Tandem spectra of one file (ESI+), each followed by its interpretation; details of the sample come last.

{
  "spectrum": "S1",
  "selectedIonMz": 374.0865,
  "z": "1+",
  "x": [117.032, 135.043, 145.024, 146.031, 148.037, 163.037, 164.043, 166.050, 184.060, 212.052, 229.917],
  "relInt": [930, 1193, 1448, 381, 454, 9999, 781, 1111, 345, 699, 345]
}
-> C18H16NO8+; most likely C18H15NO8 as [M+H]+. No structure assigned. Confidence 0.92. RT 3.1 min.
Assigned peaks: 117.032 C8H5O+; 135.043 C8H7O2+; 148.037 C8H6NO2+; 163.037 C9H7O3+; 166.050 C8H8NO3+; 212.052 C9H10NO5+ (C9H6O3 lost)

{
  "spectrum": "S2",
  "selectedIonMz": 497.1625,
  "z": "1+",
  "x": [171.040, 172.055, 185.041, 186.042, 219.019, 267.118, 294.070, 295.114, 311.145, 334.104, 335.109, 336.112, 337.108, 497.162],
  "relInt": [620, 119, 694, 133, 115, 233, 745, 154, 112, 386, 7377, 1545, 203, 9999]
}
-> Putatively 4-Allyl-o-phenylenebis(beta-D-glucopyranoside) (C21H30O12, [M+Na]+): c1cc(OC2OC(CO)C(O)C(O)C2O)c(OC2OC(CO)C(O)C(O)C2O)cc1CC=C A positional isomer or stereoisomer could give the same spectrum. RT 3.5 min.
Assigned peaks: 171.040 C9H8NaO2+; 497.162 C21H30NaO12+ (precursor)

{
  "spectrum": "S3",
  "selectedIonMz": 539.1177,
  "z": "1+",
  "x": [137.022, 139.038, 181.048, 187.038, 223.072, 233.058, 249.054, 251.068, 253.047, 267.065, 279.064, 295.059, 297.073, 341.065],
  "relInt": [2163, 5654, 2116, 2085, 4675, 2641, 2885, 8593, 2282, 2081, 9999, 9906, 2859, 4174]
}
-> Lithospermic acid, O=C(C=Cc1ccc(O)c2c1C(C(=O)O)C(c1ccc(O)c(O)c1)O2)OC(Cc1ccc(O)c(O)c1)C(=O)O or a close isomer (C27H22O12, [M+H]+). Confidence 0.92. RT 3.7 min.
Chance of each structure for C27H22O12 [M+H]+: 19% Lithospermic acid, O=C(C=Cc1ccc(O)c2c1C(C(=O)O)C(c1ccc(O)c(O)c1)O2)OC(Cc1ccc(O)c(O)c1)C(=O)O; 11% O=C(O)C=Cc1ccc(O)c2c1C(C(=O)OC(Cc1ccc(O)c(O)c1)C(=O)O)C(c1ccc(O)c(O)c1)O2; 3% O=C(O)C=Cc1ccc(O)c(O)c1C(=Cc1ccc(O)c(O)c1)C(=O)OC(Cc1ccc(O)c(O)c1)C(=O)O; 67% other
Assigned peaks: 137.022 C7H5O3+; 139.038 C7H7O3+; 181.048 C9H9O4+; 187.038 C11H7O3+; 223.072 C15H11O2+; 233.058 C16H9O2+; 249.054 C16H9O3+; 251.068 C16H11O3+; 253.047 C15H9O4+; 267.065 C16H11O4+; 279.064 C17H11O4+; 295.059 C17H11O5+; 297.073 C17H13O5+

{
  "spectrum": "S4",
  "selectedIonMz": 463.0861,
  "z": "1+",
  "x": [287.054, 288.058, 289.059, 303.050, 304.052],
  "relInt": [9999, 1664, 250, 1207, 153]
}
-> The ion is C21H19O12+. Class: Flavonoids. Confidence 0.99. RT 3.8 min.
Chance of each structure: 10% O=C(O)C1OC(Oc2cc3c(O)cc(O)cc3[o+]c2-c2ccc(O)c(O)c2)C(O)C(O)C1O as [M]+; 5% O=C(O)C1OC(Oc2cc(O)c3cc(O)c(-c4ccc(O)c(O)c4)[o+]c3c2)C(O)C(O)C1O as [M]+; 4% Luteolin 7-glucuronide, O=C(O)C1OC(Oc2cc(O)c3c(=O)cc(-c4ccc(O)c(O)c4)oc3c2)C(O)C(O)C1O as [M+H]+; 81% other
Assigned peaks: 287.054 C15H11O6+ (C6H8O6 lost)

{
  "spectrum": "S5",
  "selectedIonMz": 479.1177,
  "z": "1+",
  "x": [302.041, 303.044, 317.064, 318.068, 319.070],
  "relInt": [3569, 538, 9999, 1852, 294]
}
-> The ion is C22H23O12+. Confidence 1.00. RT 3.9 min.
Assigned peaks: 317.064 C16H13O7+ (C6H10O5 lost)

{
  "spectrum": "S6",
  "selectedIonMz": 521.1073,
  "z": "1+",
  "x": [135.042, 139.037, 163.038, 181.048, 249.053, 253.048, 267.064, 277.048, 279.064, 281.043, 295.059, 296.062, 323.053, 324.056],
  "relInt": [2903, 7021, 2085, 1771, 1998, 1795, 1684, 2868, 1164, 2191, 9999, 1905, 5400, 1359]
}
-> C27H21O11+; most likely C27H20O11 as [M+H]+. No structure assigned. Confidence 0.97. RT 3.9 min.
Chance of each structure for C27H22O12 [M+H-H2O]+: 9% Lithospermic acid, O=C(C=Cc1ccc(O)c2c1C(C(=O)O)C(c1ccc(O)c(O)c1)O2)OC(Cc1ccc(O)c(O)c1)C(=O)O; 8% O=C(O)C=Cc1ccc(O)c2c1C(C(=O)OC(Cc1ccc(O)c(O)c1)C(=O)O)C(c1ccc(O)c(O)c1)O2; 83% other
Assigned peaks: 135.042 C8H7O2+; 139.037 C7H7O3+; 163.038 C9H7O3+; 181.048 C9H9O4+; 249.053 C16H9O3+; 253.048 C15H9O4+; 267.064 C16H11O4+; 277.048 C17H9O4+; 279.064 C17H11O4+; 281.043 C16H9O5+; 295.059 C17H11O5+; 323.053 C18H11O6+ (C9H10O5 lost)

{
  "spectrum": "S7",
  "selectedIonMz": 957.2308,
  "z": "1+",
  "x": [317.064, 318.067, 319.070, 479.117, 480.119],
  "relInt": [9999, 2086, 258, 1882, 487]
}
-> The ion is C44H45O24+. Confidence 0.97. RT 4.0 min.
Chance of each structure for C22H22O12 [2M+H]+: 9% Isorhamnetin-3-O-glucoside, COc1cc(-c2oc3cc(O)cc(O)c3c(=O)c2OC2OC(CO)C(O)C(O)C2O)ccc1O; 5% Rhamnetin 3-galactoside, COc1cc(O)c2c(=O)c(OC3OC(CO)C(O)C(O)C3O)c(-c3ccc(O)c(O)c3)oc2c1; 86% other
Assigned peaks: 317.064 C16H13O7+

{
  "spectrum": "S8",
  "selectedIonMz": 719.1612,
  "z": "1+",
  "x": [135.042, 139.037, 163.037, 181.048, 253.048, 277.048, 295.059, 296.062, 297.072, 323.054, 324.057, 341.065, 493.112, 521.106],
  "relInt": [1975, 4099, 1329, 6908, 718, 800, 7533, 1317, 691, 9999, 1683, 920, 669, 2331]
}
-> Putatively Salvianolic acid B (C36H30O16, [M+H]+): O=C(C=Cc1ccc(O)c2c1C(C(=O)OC(Cc1ccc(O)c(O)c1)C(=O)O)C(c1ccc(O)c(O)c1)O2)OC(Cc1ccc(O)c(O)c1)C(=O)O. RT 4.0 min.
Assigned peaks: 135.042 C8H7O2+; 139.037 C7H7O3+; 163.037 C9H7O3+ caffeoyl acylium; 181.048 C9H9O4+ (*C(Cc1ccc(O)c(O)c1)C(=O)O); 253.048 C15H9O4+; 277.048 C17H9O4+; 295.059 C17H11O5+

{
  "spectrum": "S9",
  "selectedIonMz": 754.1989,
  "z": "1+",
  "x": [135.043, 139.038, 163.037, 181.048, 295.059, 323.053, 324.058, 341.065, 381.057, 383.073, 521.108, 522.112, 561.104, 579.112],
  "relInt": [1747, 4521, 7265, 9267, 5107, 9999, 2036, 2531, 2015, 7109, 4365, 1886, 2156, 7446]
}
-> C36H36NO17+; most likely C36H32O17 as [M+NH4]+. No structure assigned. Confidence 0.94. RT 4.0 min.
Assigned peaks: 135.043 C8H7O2+; 139.038 C7H7O3+; 163.037 C9H7O3+; 181.048 C9H9O4+; 295.059 C17H11O5+; 323.053 C18H11O6+; 381.057 C20H13O8+; 383.073 C20H15O8+; 579.112 C29H23O13+ (C7H13NO4 lost)

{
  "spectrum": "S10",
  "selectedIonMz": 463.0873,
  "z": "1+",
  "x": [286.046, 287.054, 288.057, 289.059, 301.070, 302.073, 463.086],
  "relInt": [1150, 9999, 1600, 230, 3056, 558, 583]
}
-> The ion is C21H19O12+. Confidence 0.99. RT 4.2 min.
Chance of each structure: 10% O=C(O)C1OC(Oc2cc3c(O)cc(O)cc3[o+]c2-c2ccc(O)c(O)c2)C(O)C(O)C1O as [M]+; 5% O=C(O)C1OC(Oc2cc(O)c3cc(O)c(-c4ccc(O)c(O)c4)[o+]c3c2)C(O)C(O)C1O as [M]+; 4% Luteolin 7-glucuronide, O=C(O)C1OC(Oc2cc(O)c3c(=O)cc(-c4ccc(O)c(O)c4)oc3c2)C(O)C(O)C1O as [M+H]+; 81% other
Assigned peaks: 287.054 C15H11O6+ (C6H8O6 lost); 301.070 C16H13O6+ (C5H6O6 lost); 463.086 C21H19O12+ (precursor)

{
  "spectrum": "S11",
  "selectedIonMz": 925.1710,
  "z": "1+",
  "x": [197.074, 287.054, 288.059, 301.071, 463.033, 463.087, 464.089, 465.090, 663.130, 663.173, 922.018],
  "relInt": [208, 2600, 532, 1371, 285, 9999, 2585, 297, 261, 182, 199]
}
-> The ion is C42H37O24+. Confidence 0.98. RT 4.2 min.
Assigned peaks: 287.054 C15H11O6+

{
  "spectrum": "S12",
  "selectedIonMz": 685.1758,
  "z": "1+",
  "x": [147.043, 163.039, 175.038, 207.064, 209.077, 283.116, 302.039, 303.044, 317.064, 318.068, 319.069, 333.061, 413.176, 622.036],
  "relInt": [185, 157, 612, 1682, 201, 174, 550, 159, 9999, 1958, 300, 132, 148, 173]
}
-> The ion is C33H33O16+. Confidence 0.98. RT 4.4 min.
Assigned peaks: 175.038 C10H7O3+; 207.064 C11H11O4+; 317.064 C16H13O7+

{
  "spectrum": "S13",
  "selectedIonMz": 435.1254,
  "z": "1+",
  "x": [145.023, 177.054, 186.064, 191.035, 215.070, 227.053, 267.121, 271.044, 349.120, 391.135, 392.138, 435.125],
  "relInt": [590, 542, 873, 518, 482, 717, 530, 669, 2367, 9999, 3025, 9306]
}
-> C19H24NaO10+; most likely C19H24O10 as [M+Na]+. No structure assigned. Confidence 0.94. RT 4.5 min.
Chance of each structure for C19H24O10 [M+Na]+: 45% C=CCc1ccc(OC2OC(COC(=O)CC(=O)O)C(O)C(O)C2O)c(OC)c1; 55% other
Assigned peaks: 145.023 C7H6NaO2+; 177.054 C10H9O3+; 215.070 C13H11O3+; 271.044 C11H11O8+ (C8H13NaO2 lost); 349.120 C16H22NaO7+ (C3H2O3 lost); 391.135 C18H24NaO8+ (CO2 lost); 435.125 C19H24NaO10+ (precursor)

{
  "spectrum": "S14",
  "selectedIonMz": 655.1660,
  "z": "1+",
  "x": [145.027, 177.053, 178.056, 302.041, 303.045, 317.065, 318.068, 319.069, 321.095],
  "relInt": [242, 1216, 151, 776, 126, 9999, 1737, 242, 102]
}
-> The ion is C32H31O15+. Class: Flavonoids. Confidence 1.00. RT 4.5 min.
Assigned peaks: 177.053 C10H9O3+; 317.065 C16H13O7+

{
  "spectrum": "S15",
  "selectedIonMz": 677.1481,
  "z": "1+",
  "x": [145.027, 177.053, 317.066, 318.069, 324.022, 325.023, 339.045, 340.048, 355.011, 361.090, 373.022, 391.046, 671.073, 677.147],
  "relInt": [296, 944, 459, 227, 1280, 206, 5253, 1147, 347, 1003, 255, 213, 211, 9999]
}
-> C32H30NaO15+; most likely C32H30O15 as [M+Na]+. No structure assigned. Class: Flavonoids. Confidence 0.92. RT 4.5 min.
Chance of each structure for C32H30O15 [M+Na]+: 12% COc1cc(C=CC(=O)OCC2OC(Oc3cc4oc(-c5ccc(O)c(O)c5)cc(=O)c4c(O)c3OC)C(O)C(O)C2O)ccc1O (in silico); 8% COc1cc(C=CC(=O)OCC2OC(Oc3cc(O)c4c(=O)c(O)c(-c5ccc(O)c(OC)c5)oc4c3)C(O)C(O)C2O)ccc1O; 80% other
Assigned peaks: 145.027 C9H5O2+; 177.053 C10H9O3+; 677.147 C32H30NaO15+ (precursor)

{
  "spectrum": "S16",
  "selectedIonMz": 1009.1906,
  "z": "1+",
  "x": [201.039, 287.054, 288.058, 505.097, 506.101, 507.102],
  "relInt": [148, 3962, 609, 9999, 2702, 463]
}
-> The ion is C46H41O26+. Confidence 0.95. RT 4.6 min.
Assigned peaks: 287.054 C15H11O6+

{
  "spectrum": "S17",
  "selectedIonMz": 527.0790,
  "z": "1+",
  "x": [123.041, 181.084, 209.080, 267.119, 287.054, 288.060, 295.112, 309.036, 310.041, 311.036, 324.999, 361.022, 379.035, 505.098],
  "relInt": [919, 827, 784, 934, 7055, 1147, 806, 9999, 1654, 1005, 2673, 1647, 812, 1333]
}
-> C23H20NaO13+; most likely C23H20O13 as [M+Na]+. No structure assigned. Class: Flavonoids. Confidence 0.96. RT 4.6 min.
Assigned peaks: 287.054 C15H11O6+; 379.035 C18H12NaO8+ (C5H8O5 lost)

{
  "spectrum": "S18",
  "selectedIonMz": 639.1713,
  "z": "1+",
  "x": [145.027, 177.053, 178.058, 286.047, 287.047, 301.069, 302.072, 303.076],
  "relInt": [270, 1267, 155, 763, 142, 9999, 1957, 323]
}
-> The ion is C32H31O14+. Confidence 0.99. RT 4.7 min.
Assigned peaks: 177.053 C10H9O3+; 301.069 C16H13O6+

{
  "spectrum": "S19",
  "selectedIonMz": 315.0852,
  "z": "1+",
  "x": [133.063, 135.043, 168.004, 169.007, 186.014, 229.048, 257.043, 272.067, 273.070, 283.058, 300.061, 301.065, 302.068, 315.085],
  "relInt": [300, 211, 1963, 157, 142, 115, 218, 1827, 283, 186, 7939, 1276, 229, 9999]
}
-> Pectolinarigenin, COc1ccc(-c2cc(=O)c3c(O)c(OC)c(O)cc3o2)cc1 or a close isomer (C17H14O6, [M+H]+). Confidence 0.93. RT 5.5 min.
Chance of each structure for C17H14O6 [M+H]+: 47% Pectolinarigenin, COc1ccc(-c2cc(=O)c3c(O)c(OC)c(O)cc3o2)cc1; 7% ladanein, COc1ccc(-c2cc(=O)c3c(O)c(O)c(OC)cc3o2)cc1; 46% other

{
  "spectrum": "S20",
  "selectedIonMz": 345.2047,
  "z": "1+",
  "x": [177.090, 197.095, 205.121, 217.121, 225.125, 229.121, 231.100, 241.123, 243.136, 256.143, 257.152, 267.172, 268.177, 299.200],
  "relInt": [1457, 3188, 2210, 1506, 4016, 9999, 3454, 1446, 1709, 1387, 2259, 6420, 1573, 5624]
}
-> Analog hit: carnosol | CC(C)c1cc2c(c(O)c1O)C13CCCC(C)(C)C1CC2OC3=O | [M+H]+ | delta +14.0157 | +CH2. 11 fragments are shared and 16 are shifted. Formula C21H28O4, [M+H]+. The scaffold is a hypothesis. RT 5.6 min.
Assigned peaks: 197.095 C14H13O+ (C7H16O3 lost); 205.121 C13H17O2+ (C8H12O2 lost); 217.121 C14H17O2+ (C7H12O2 lost); 225.125 C16H17O+ (C5H12O3 lost); 229.121 C15H17O2+ (C6H12O2 lost); 243.136 C16H19O2+ (C5H10O2 lost); 257.152 C17H21O2+ (C4H8O2 lost); 267.172 C19H23O+ (C2H6O3 lost); 299.200 C20H27O2+ (CH2O2 lost)

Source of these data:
Source given for the study: food metagenome
Instrument: maXis
Preparation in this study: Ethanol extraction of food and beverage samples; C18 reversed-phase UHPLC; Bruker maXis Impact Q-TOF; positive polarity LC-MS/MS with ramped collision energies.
This injection: material: food and beverage; method: C18 RP-UHPLC, Bruker maXis Impact Q-TOF, positive mode LC-MS/MS; extract: ethanol
Study: Global Foodomics dataset 3500
